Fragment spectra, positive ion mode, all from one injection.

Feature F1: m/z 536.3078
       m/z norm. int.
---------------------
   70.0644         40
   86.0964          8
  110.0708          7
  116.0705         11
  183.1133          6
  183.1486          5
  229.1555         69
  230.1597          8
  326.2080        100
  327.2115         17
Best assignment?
Likely formula C26H41N5O7 ([M+H]+, ion C26H42N5O7+). Class: Polypeptides. Observed at 383 s.
Structure candidates for C26H41N5O7 [M+H]+, most likely first: CC(C)CC(NC(=O)C1CCCN1C(=O)C1CCCN1C(=O)C(NC(=O)C1CCC(=O)N1)C(C)C)C(=O)O (in silico) (8%); CCC(C)C(NC(=O)C1CCCN1C(=O)C1CCCN1C(=O)C(NC(=O)C1CCC(=O)N1)C(C)C)C(=O)O (in silico) (5%); none of these (87%)
Annotated peaks: m/z 70.0644 C4H8N+; m/z 86.0964 C5H12N+; m/z 110.0708 C5H8N3+; m/z 116.0705 C5H10NO2+; m/z 183.1133 C9H15N2O2+; m/z 183.1486 C10H19N2O+; m/z 229.1555 C11H21N2O3+; m/z 326.2080 C16H28N3O4+

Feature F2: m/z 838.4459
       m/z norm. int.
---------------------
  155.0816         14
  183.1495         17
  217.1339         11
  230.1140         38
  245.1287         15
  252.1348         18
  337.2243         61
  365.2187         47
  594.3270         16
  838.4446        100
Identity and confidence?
Likely formula C41H59N9O10 ([M+H]+, ion C41H60N9O10+). Class: Peptidomimetics. Observed at 328 s.
Structure candidates for C41H59N9O10 [M+H]+, most likely first: CCC(C)C(NC(=O)C1CCCN1C(=O)CNC(=O)C1CCCN1C(=O)C(Cc1ccccc1)NC(=O)C1CCCN1)C(=O)N1CCCC1C(=O)NC(CC(N)=O)C(=O)O (43%); CC(C)CC(NC(=O)C1CCCN1C(=O)CNC(=O)C1CCCN1C(=O)C(Cc1ccccc1)NC(=O)C1CCCN1)C(=O)N1CCCC1C(=O)NC(CC(N)=O)C(=O)O (in silico) (3%); none of these (54%)
Annotated peaks: m/z 155.0816 C7H11N2O2+; m/z 183.1495 C10H19N2O+; m/z 217.1339 C13H17N2O+; m/z 245.1287 C14H17N2O2+; m/z 252.1348 C12H18N3O3+; m/z 838.4446 precursor

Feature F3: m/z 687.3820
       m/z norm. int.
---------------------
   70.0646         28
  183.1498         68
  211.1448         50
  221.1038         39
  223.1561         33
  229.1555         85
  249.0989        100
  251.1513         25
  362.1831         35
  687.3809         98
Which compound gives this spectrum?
Likely formula C33H50N8O8 ([M+H]+, ion C33H51N8O8+). Observed at 337 s.
Annotated peaks: m/z 70.0646 C4H8N+; m/z 183.1498 C10H19N2O+; m/z 211.1448 C11H19N2O2+; m/z 221.1038 C10H13N4O2+; m/z 223.1561 C11H19N4O+; m/z 249.0989 C11H13N4O3+; m/z 251.1513 C14H21NO3+•; m/z 687.3809 precursor

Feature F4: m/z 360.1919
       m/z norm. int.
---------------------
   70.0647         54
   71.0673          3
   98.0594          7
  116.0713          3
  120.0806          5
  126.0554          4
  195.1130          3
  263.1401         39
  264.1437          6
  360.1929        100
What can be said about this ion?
The ion is C19H26N3O4+. Class: Polypeptides. Possibly formed in the source. Observed at 312 s.
Annotated peaks: m/z 70.0647 C4H8N+; m/z 98.0594 C5H8NO+; m/z 116.0713 C5H10NO2+; m/z 120.0806 C8H10N+; m/z 126.0554 C6H8NO2+; m/z 195.1130 C10H15N2O2+; m/z 360.1929 precursor

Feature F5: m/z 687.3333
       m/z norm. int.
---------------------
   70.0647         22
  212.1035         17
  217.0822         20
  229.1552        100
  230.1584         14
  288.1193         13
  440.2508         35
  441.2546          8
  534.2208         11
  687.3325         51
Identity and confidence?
Best formula C35H40F2N10O3 as [M+H]+; not identified further. Observed at 375 s.
Annotated peaks: m/z 70.0647 C4H8N+; m/z 212.1035 C9H14N3O3+; m/z 229.1552 C11H21N2O3+; m/z 687.3325 precursor

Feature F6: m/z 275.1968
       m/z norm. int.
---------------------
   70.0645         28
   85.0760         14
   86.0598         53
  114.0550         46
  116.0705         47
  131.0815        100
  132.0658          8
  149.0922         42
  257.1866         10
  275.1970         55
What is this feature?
Likely formula C13H26N2O4 ([M+H]+, ion C13H27N2O4+). Class: Carboxylic acids and derivatives. Observed at 344 s.
Structure candidates for C13H26N2O4 [M+H]+, most likely first: CCCCCCCC(=O)N(O)CCCC(N)C(=O)O (in silico) (13%); none of these (87%)
Annotated peaks: m/z 70.0645 C4H8N+; m/z 85.0760 C4H9N2+; m/z 86.0598 C4H8NO+; m/z 114.0550 C5H8NO2+; m/z 116.0705 C5H10NO2+; m/z 131.0815 C5H11N2O2+; m/z 132.0658 C5H10NO3+; m/z 149.0922 C5H13N2O3+; m/z 257.1866 C13H25N2O3+ loss of H2O; m/z 275.1970 precursor

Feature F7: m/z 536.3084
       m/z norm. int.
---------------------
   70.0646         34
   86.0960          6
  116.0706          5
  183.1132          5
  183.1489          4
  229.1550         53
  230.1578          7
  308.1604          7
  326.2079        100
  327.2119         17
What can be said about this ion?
Likely formula C26H41N5O7 ([M+H]+, ion C26H42N5O7+). Class: Polypeptides. Observed at 382 s.
Structure candidates for C26H41N5O7 [M+H]+, most likely first: CC(C)CC(NC(=O)C1CCCN1C(=O)C1CCCN1C(=O)C(NC(=O)C1CCC(=O)N1)C(C)C)C(=O)O (in silico) (8%); CCC(C)C(NC(=O)C1CCCN1C(=O)C1CCCN1C(=O)C(NC(=O)C1CCC(=O)N1)C(C)C)C(=O)O (in silico) (5%); none of these (87%)
Annotated peaks: m/z 70.0646 C4H8N+; m/z 86.0960 C5H12N+; m/z 116.0706 C5H10NO2+; m/z 183.1132 C9H15N2O2+; m/z 229.1550 C11H21N2O3+; m/z 308.1604 C15H22N3O4+; m/z 326.2079 C16H28N3O4+

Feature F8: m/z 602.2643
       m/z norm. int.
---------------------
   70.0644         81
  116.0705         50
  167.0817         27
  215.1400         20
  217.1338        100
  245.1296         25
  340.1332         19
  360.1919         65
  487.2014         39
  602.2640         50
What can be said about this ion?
Likely formula C29H39N5O7S ([M+H]+, ion C29H40N5O7S+). Class: Polypeptides. Observed at 379 s.
Structure candidates for C29H39N5O7S [M+H]+, most likely first: CSCCC(NC(=O)C1CCC(=O)N1)C(=O)N1CCCC1C(=O)NC(Cc1ccccc1)C(=O)N1CCCC1C(=O)O (in silico) (17%); none of these (83%)
Annotated peaks: m/z 70.0644 C4H8N+; m/z 116.0705 C5H10NO2+; m/z 167.0817 C8H11N2O2+; m/z 217.1338 C13H17N2O+; m/z 340.1332 C15H22N3O4S+; m/z 487.2014 C24H31N4O5S+; m/z 602.2640 precursor

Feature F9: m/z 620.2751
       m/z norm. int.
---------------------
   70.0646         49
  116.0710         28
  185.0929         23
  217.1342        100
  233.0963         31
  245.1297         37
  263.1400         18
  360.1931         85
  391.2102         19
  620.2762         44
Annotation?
Likely formula C29H41N5O8S ([M+H]+, ion C29H42N5O8S+). Class: Polypeptides. Observed at 322 s.
Structure candidates for C29H41N5O8S [M+H]+, most likely first: CSCCC(NC(=O)C(N)CCC(=O)O)C(=O)N1CCCC1C(=O)NC(Cc1ccccc1)C(=O)N1CCCC1C(=O)O (in silico) (22%); none of these (78%)
Annotated peaks: m/z 70.0646 C4H8N+; m/z 116.0710 C5H10NO2+; m/z 185.0929 C8H13N2O3+; m/z 217.1342 C13H17N2O+; m/z 233.0963 C17H13O+; m/z 620.2762 precursor

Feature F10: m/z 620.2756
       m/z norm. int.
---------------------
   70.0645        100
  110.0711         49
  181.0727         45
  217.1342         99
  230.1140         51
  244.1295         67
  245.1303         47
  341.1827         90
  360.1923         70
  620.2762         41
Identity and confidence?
Likely formula C29H41N5O8S ([M+H]+, ion C29H42N5O8S+). Class: Polypeptides. Observed at 332 s.
Structure candidates for C29H41N5O8S [M+H]+, most likely first: CSCCC(NC(=O)C(N)CCC(=O)O)C(=O)N1CCCC1C(=O)NC(Cc1ccccc1)C(=O)N1CCCC1C(=O)O (in silico) (22%); none of these (78%)
Annotated peaks: m/z 70.0645 C4H8N+; m/z 110.0711 C5H8N3+; m/z 181.0727 C7H9N4O2+; m/z 217.1342 C13H17N2O+; m/z 230.1140 C9H16N3O4+; m/z 244.1295 C10H18N3O4+; m/z 360.1923 C19H26N3O4+; m/z 620.2762 precursor

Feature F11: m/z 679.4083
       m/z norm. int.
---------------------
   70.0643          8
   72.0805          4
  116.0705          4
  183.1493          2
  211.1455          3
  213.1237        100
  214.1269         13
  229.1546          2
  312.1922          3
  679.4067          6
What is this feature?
Not annotated. Observed at 366 s.

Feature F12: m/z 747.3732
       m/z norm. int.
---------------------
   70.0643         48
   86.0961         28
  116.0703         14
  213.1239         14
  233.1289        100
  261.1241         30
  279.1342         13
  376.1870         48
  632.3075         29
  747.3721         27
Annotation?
Likely formula C39H50N6O9 ([M+H]+, ion C39H51N6O9+). Observed at 386 s.
Structure candidates for C39H50N6O9 [M+H]+, most likely first: CC(C)CC(NC(=O)C(Cc1ccccc1)NC(=O)C1CCC(=O)N1)C(=O)N1CCCC1C(=O)NC(Cc1ccc(O)cc1)C(=O)N1CCCC1C(=O)O (in silico) (16%); none of these (84%)
Annotated peaks: m/z 70.0643 C4H8N+; m/z 86.0961 C5H12N+; m/z 116.0703 C5H10NO2+; m/z 213.1239 C10H17N2O3+; m/z 233.1289 C13H17N2O2+; m/z 261.1241 C14H17N2O3+; m/z 376.1870 C19H26N3O5+; m/z 632.3075 C34H42N5O7+; m/z 747.3721 precursor

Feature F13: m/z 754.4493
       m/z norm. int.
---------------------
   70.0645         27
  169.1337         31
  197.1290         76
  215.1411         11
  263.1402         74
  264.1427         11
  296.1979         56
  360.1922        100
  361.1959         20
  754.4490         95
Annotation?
Likely formula C39H59N7O8 ([M+H]+, ion C39H60N7O8+). Class: Polypeptides. Observed at 372 s.
Structure candidates for C39H59N7O8 [M+H]+, most likely first: CC(C)C(N)C(=O)N1CCCC1C(=O)NC(C(=O)NC(C(=O)N1CCCC1C(=O)N1CCCC1C(=O)NC(Cc1ccccc1)C(=O)O)C(C)C)C(C)C (in silico) (12%); none of these (88%)
Annotated peaks: m/z 70.0645 C4H8N+; m/z 169.1337 C9H17N2O+; m/z 197.1290 C10H17N2O2+; m/z 215.1411 C13H17N3+•; m/z 296.1979 C17H28O4+•; m/z 754.4490 precursor

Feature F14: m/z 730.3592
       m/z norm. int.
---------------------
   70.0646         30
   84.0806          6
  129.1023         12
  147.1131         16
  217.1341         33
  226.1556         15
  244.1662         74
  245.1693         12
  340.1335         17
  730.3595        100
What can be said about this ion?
Likely formula C35H51N7O8S ([M+H]+, ion C35H52N7O8S+). Class: Carboxylic acids and derivatives. Observed at 305 s.
Annotated peaks: m/z 70.0646 C4H8N+; m/z 84.0806 C5H10N+; m/z 129.1023 C6H13N2O+; m/z 147.1131 C6H15N2O2+; m/z 217.1341 C13H17N2O+; m/z 226.1556 C11H20N3O2+; m/z 244.1662 C11H22N3O3+; m/z 730.3595 precursor

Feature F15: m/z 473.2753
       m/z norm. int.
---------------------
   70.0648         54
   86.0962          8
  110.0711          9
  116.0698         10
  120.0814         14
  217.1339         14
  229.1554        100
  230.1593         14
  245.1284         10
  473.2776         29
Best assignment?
The ion is C25H37N4O5+. Class: Polypeptides. Observed at 347 s.
Annotated peaks: m/z 70.0648 C4H8N+; m/z 86.0962 C5H12N+; m/z 110.0711 C5H8N3+; m/z 116.0698 C5H10NO2+; m/z 120.0814 C8H10N+; m/z 217.1339 C13H17N2O+; m/z 229.1554 C11H21N2O3+; m/z 245.1284 C14H17N2O2+; m/z 473.2776 precursor

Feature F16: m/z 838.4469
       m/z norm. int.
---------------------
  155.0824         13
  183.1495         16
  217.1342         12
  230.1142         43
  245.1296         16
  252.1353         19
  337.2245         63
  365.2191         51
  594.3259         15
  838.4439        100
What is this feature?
Likely formula C41H59N9O10 ([M+H]+, ion C41H60N9O10+). Class: Peptidomimetics. Observed at 326 s.
Structure candidates for C41H59N9O10 [M+H]+, most likely first: CCC(C)C(NC(=O)C1CCCN1C(=O)CNC(=O)C1CCCN1C(=O)C(Cc1ccccc1)NC(=O)C1CCCN1)C(=O)N1CCCC1C(=O)NC(CC(N)=O)C(=O)O (43%); CC(C)CC(NC(=O)C1CCCN1C(=O)CNC(=O)C1CCCN1C(=O)C(Cc1ccccc1)NC(=O)C1CCCN1)C(=O)N1CCCC1C(=O)NC(CC(N)=O)C(=O)O (in silico) (3%); none of these (54%)
Annotated peaks: m/z 155.0824 C7H11N2O2+; m/z 183.1495 C10H19N2O+; m/z 217.1342 C13H17N2O+; m/z 252.1353 C14H20O4+•; m/z 838.4439 precursor

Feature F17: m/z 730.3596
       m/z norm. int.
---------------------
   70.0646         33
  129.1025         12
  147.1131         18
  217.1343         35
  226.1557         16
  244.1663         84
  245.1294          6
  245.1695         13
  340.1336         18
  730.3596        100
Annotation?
Likely formula C35H51N7O8S ([M+H]+, ion C35H52N7O8S+). Class: Carboxylic acids and derivatives. Observed at 308 s.
Annotated peaks: m/z 70.0646 C4H8N+; m/z 129.1025 C6H13N2O+; m/z 147.1131 C6H15N2O2+; m/z 217.1343 C13H17N2O+; m/z 226.1557 C11H20N3O2+; m/z 244.1663 C11H22N3O3+; m/z 730.3596 precursor

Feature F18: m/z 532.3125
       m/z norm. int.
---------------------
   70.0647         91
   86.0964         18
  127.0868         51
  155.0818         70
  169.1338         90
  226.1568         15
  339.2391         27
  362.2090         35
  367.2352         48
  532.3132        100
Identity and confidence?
Likely formula C27H41N5O6 ([M+H]+, ion C27H42N5O6+). Class: Polypeptides. Observed at 329 s.
Annotated peaks: m/z 70.0647 C4H8N+; m/z 86.0964 C5H12N+; m/z 127.0868 C6H11N2O+; m/z 155.0818 C7H11N2O2+; m/z 169.1338 C9H17N2O+; m/z 339.2391 C17H31N4O3+; m/z 362.2090 C21H30O5+•; m/z 532.3132 precursor

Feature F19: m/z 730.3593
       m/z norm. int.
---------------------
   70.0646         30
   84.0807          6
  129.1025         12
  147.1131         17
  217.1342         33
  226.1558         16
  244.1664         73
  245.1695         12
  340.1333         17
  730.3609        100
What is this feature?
Likely formula C35H51N7O8S ([M+H]+, ion C35H52N7O8S+). Class: Carboxylic acids and derivatives. Observed at 307 s.
Annotated peaks: m/z 70.0646 C4H8N+; m/z 84.0807 C5H10N+; m/z 129.1025 C6H13N2O+; m/z 147.1131 C6H15N2O2+; m/z 217.1342 C13H17N2O+; m/z 730.3609 precursor

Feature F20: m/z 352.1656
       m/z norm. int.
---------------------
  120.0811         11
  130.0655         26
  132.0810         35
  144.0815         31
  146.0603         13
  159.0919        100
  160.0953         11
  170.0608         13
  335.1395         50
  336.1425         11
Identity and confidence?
Level 2: Trp-Phe | C20H21N3O3 | [M+H]+ | NC(Cc1c[nH]c2ccccc12)C(=O)NC(Cc1ccccc1)C(=O)O Regioisomers cannot be ruled out by MS2. Observed at 310 s.
Annotated peaks: m/z 120.0811 C8H10N+ phenylalanine immonium; m/z 130.0655 C9H8N+ indolylmethyl (quinolinium); m/z 132.0810 C9H10N+; m/z 144.0815 C10H10N+; m/z 146.0603 C9H8NO+; m/z 159.0919 C10H11N2+ tryptophan immonium; m/z 170.0608 C11H8NO+; m/z 335.1395 C20H19N2O3+ loss of NH3

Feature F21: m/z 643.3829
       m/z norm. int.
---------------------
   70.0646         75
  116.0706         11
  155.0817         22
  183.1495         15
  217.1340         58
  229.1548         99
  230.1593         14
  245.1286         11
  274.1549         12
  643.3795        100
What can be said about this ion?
Likely formula C33H50N6O7 ([M+H]+, ion C33H51N6O7+). Observed at 389 s.
Annotated peaks: m/z 70.0646 C4H8N+; m/z 116.0706 C5H10NO2+; m/z 155.0817 C7H11N2O2+; m/z 183.1495 C10H19N2O+; m/z 217.1340 C13H17N2O+; m/z 229.1548 C11H21N2O3+; m/z 245.1286 C14H17N2O2+; m/z 274.1549 C15H20N3O2+; m/z 643.3795 precursor

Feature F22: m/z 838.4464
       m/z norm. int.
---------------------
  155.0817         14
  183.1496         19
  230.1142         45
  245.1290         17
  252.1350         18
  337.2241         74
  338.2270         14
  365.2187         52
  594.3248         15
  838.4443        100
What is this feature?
Likely formula C41H59N9O10 ([M+H]+, ion C41H60N9O10+). Class: Peptidomimetics. Observed at 302 s.
Structure candidates for C41H59N9O10 [M+H]+, most likely first: CCC(C)C(NC(=O)C1CCCN1C(=O)CNC(=O)C1CCCN1C(=O)C(Cc1ccccc1)NC(=O)C1CCCN1)C(=O)N1CCCC1C(=O)NC(CC(N)=O)C(=O)O (43%); CC(C)CC(NC(=O)C1CCCN1C(=O)CNC(=O)C1CCCN1C(=O)C(Cc1ccccc1)NC(=O)C1CCCN1)C(=O)N1CCCC1C(=O)NC(CC(N)=O)C(=O)O (in silico) (3%); none of these (54%)
Annotated peaks: m/z 155.0817 C7H11N2O2+; m/z 183.1496 C10H19N2O+; m/z 245.1290 C14H17N2O2+; m/z 337.2241 C17H29N4O3+; m/z 838.4443 precursor

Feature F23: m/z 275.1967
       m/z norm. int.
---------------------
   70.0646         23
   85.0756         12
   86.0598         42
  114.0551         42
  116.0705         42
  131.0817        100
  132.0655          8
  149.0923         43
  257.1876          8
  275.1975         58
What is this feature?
Likely formula C13H26N2O4 ([M+H]+, ion C13H27N2O4+). Class: Carboxylic acids and derivatives. Observed at 341 s.
Structure candidates for C13H26N2O4 [M+H]+, most likely first: CCCCCCCC(=O)N(O)CCCC(N)C(=O)O (in silico) (13%); none of these (87%)
Annotated peaks: m/z 70.0646 C4H8N+; m/z 85.0756 C4H9N2+; m/z 86.0598 C4H8NO+; m/z 114.0551 C5H8NO2+; m/z 116.0705 C5H10NO2+; m/z 131.0817 C5H11N2O2+; m/z 132.0655 C5H10NO3+; m/z 149.0923 C5H13N2O3+; m/z 275.1975 precursor

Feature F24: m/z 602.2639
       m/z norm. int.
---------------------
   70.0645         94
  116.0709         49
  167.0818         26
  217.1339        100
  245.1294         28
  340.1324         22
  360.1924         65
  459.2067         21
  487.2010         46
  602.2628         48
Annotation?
Likely formula C29H39N5O7S ([M+H]+, ion C29H40N5O7S+). Class: Polypeptides. Observed at 376 s.
Structure candidates for C29H39N5O7S [M+H]+, most likely first: CSCCC(NC(=O)C1CCC(=O)N1)C(=O)N1CCCC1C(=O)NC(Cc1ccccc1)C(=O)N1CCCC1C(=O)O (in silico) (17%); none of these (83%)
Annotated peaks: m/z 70.0645 C4H8N+; m/z 116.0709 C5H10NO2+; m/z 167.0818 C8H11N2O2+; m/z 217.1339 C13H17N2O+; m/z 340.1324 C15H22N3O4S+; m/z 360.1924 C19H26N3O4+; m/z 459.2067 C23H31N4O4S+; m/z 487.2010 C24H31N4O5S+; m/z 602.2628 precursor

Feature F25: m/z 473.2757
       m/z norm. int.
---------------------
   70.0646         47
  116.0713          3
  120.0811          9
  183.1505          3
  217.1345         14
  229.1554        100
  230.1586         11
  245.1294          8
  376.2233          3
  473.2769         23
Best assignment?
Likely formula C25H36N4O5 ([M+H]+, ion C25H37N4O5+). Class: Polypeptides. Observed at 321 s.
Structure candidates for C25H36N4O5 [M+H]+, most likely first: CCC(C)C(NC(=O)C1CCCN1C(=O)C(Cc1ccccc1)NC(=O)C1CCCN1)C(=O)O (in silico) (16%); CC(C)CC(NC(=O)C1CCCN1C(=O)C(Cc1ccccc1)NC(=O)C1CCCN1)C(=O)O (in silico) (5%); none of these (79%)
Annotated peaks: m/z 70.0646 C4H8N+; m/z 120.0811 C8H10N+; m/z 229.1554 C11H21N2O3+; m/z 473.2769 precursor

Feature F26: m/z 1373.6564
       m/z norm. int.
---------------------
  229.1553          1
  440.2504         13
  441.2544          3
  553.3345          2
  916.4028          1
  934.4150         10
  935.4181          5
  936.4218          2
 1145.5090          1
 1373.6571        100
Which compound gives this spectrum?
No confident match or formula. Observed at 373 s.

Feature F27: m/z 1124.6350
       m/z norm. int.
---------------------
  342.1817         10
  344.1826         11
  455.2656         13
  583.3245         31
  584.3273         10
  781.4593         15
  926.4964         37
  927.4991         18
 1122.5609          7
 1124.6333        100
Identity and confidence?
Not annotated. Observed at 365 s.

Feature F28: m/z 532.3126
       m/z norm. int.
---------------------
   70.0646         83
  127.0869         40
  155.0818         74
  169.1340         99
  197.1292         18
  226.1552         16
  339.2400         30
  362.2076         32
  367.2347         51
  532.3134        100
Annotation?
Likely formula C27H41N5O6 ([M+H]+, ion C27H42N5O6+). Class: Polypeptides. Observed at 327 s.
Annotated peaks: m/z 70.0646 C4H8N+; m/z 127.0869 C6H11N2O+; m/z 155.0818 C7H11N2O2+; m/z 169.1340 C9H17N2O+; m/z 197.1292 C10H17N2O2+; m/z 226.1552 C11H20N3O2+; m/z 362.2076 C19H28N3O4+; m/z 367.2347 C18H31N4O4+; m/z 532.3134 precursor

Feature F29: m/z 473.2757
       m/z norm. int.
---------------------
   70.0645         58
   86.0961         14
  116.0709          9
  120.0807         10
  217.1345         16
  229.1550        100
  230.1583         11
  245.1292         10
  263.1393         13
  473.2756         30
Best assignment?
Likely formula C25H36N4O5 ([M+H]+, ion C25H37N4O5+). Class: Polypeptides. Observed at 306 s.
Structure candidates for C25H36N4O5 [M+H]+, most likely first: CCC(C)C(NC(=O)C1CCCN1C(=O)C(Cc1ccccc1)NC(=O)C1CCCN1)C(=O)O (in silico) (16%); CC(C)CC(NC(=O)C1CCCN1C(=O)C(Cc1ccccc1)NC(=O)C1CCCN1)C(=O)O (in silico) (5%); none of these (79%)
Annotated peaks: m/z 70.0645 C4H8N+; m/z 86.0961 C5H12N+; m/z 116.0709 C5H10NO2+; m/z 120.0807 C8H10N+; m/z 229.1550 C11H21N2O3+; m/z 245.1292 C14H17N2O2+; m/z 263.1393 C14H19N2O3+; m/z 473.2756 precursor

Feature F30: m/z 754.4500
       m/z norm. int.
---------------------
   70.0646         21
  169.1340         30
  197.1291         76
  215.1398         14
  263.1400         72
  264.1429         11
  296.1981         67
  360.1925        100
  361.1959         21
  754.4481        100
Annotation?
Likely formula C39H59N7O8 ([M+H]+, ion C39H60N7O8+). Class: Polypeptides. Observed at 371 s.
Structure candidates for C39H59N7O8 [M+H]+, most likely first: CC(C)C(N)C(=O)N1CCCC1C(=O)NC(C(=O)NC(C(=O)N1CCCC1C(=O)N1CCCC1C(=O)NC(Cc1ccccc1)C(=O)O)C(C)C)C(C)C (in silico) (12%); none of these (88%)
Annotated peaks: m/z 70.0646 C4H8N+; m/z 169.1340 C9H17N2O+; m/z 197.1291 C10H17N2O2+; m/z 215.1398 C10H19N2O3+; m/z 754.4481 precursor

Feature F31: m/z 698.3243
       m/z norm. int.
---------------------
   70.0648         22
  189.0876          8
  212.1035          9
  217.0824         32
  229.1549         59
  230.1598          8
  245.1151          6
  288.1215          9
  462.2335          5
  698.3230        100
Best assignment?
C36H41FN9O5+ fits the precursor and fragments; [M+H]+ of C36H40FN9O5. Structure not assigned. Observed at 375 s.
Annotated peaks: m/z 70.0648 C4H8N+; m/z 229.1549 C11H21N2O3+; m/z 288.1215 C9H15FN7O3+; m/z 462.2335 C31H29FN3+; m/z 698.3230 precursor

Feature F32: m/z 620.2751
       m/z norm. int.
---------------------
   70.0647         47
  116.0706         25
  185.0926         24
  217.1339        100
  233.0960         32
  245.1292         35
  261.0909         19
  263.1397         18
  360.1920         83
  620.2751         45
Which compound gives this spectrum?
Likely formula C29H41N5O8S ([M+H]+, ion C29H42N5O8S+). Class: Polypeptides. Observed at 323 s.
Structure candidates for C29H41N5O8S [M+H]+, most likely first: CSCCC(NC(=O)C(N)CCC(=O)O)C(=O)N1CCCC1C(=O)NC(Cc1ccccc1)C(=O)N1CCCC1C(=O)O (in silico) (22%); none of these (78%)
Annotated peaks: m/z 70.0647 C4H8N+; m/z 116.0706 C5H10NO2+; m/z 185.0926 C8H13N2O3+; m/z 217.1339 C13H17N2O+; m/z 245.1292 C14H17N2O2+; m/z 263.1397 C14H19N2O3+; m/z 620.2751 precursor

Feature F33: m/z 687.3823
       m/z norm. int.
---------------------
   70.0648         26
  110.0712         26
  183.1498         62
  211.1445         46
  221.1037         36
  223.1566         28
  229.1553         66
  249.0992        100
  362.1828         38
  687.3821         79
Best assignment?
Likely formula C33H50N8O8 ([M+H]+, ion C33H51N8O8+). Class: Polypeptides. Observed at 338 s.
Annotated peaks: m/z 70.0648 C4H8N+; m/z 110.0712 C5H8N3+; m/z 183.1498 C10H19N2O+; m/z 211.1445 C11H19N2O2+; m/z 221.1037 C10H13N4O2+; m/z 223.1566 C13H21NO2+•; m/z 229.1553 C11H21N2O3+; m/z 249.0992 C13H15NO4+•; m/z 362.1828 C17H24N5O4+; m/z 687.3821 precursor

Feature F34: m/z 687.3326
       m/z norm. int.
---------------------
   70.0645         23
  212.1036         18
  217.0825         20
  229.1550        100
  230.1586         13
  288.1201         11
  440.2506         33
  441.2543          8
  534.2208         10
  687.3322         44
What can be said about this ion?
No confident match or formula. Observed at 373 s.

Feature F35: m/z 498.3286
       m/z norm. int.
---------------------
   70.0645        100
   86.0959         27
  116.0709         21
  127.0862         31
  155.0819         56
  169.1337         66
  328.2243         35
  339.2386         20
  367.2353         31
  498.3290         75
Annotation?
Likely formula C24H43N5O6 ([M+H]+, ion C24H44N5O6+). Class: Polypeptides. Observed at 308 s.
Annotated peaks: m/z 70.0645 C4H8N+; m/z 86.0959 C5H12N+; m/z 116.0709 C5H10NO2+; m/z 127.0862 C6H11N2O+; m/z 155.0819 C7H11N2O2+; m/z 169.1337 C9H17N2O+; m/z 339.2386 C17H31N4O3+; m/z 498.3290 precursor

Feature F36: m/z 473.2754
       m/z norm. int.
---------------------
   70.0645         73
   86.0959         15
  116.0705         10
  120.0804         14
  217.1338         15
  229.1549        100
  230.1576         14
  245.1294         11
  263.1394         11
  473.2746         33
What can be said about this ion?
Likely formula C25H36N4O5 ([M+H]+, ion C25H37N4O5+). Class: Polypeptides. Observed at 303 s.
Structure candidates for C25H36N4O5 [M+H]+, most likely first: CCC(C)C(NC(=O)C1CCCN1C(=O)C(Cc1ccccc1)NC(=O)C1CCCN1)C(=O)O (in silico) (16%); CC(C)CC(NC(=O)C1CCCN1C(=O)C(Cc1ccccc1)NC(=O)C1CCCN1)C(=O)O (in silico) (5%); none of these (79%)
Annotated peaks: m/z 70.0645 C4H8N+; m/z 86.0959 C5H12N+; m/z 116.0705 C5H10NO2+; m/z 120.0804 C8H10N+; m/z 217.1338 C13H17N2O+; m/z 229.1549 C11H21N2O3+; m/z 263.1394 C14H19N2O3+; m/z 473.2746 precursor

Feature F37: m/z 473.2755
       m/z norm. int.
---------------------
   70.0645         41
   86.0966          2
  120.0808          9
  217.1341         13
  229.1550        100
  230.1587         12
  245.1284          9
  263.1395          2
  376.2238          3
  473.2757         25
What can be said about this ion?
The ion is C25H37N4O5+. Observed at 318 s.
Annotated peaks: m/z 70.0645 C4H8N+; m/z 120.0808 C8H10N+; m/z 217.1341 C13H17N2O+; m/z 229.1550 C11H21N2O3+; m/z 245.1284 C14H17N2O2+; m/z 473.2757 precursor

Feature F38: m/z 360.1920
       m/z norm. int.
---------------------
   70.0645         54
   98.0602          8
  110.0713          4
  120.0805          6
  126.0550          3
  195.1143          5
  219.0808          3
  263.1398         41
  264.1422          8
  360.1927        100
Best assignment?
The ion is C19H26N3O4+. Class: Polypeptides. Possibly formed in the source. Observed at 313 s.
Annotated peaks: m/z 70.0645 C4H8N+; m/z 98.0602 C5H8NO+; m/z 110.0713 C5H8N3+; m/z 120.0805 C8H10N+; m/z 126.0550 C6H8NO2+; m/z 219.0808 C16H11O+; m/z 263.1398 C14H19N2O3+ loss of C5H7NO; m/z 360.1927 precursor

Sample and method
Organism or sample type: Burkholderia
Instrument: impact
Medium: LB
Strain: Burkholderia dolosa AU0645
Time: 24 h
Extract: solid-phase extraction
Title: Burkholderia trimethoprim LB
MassIVE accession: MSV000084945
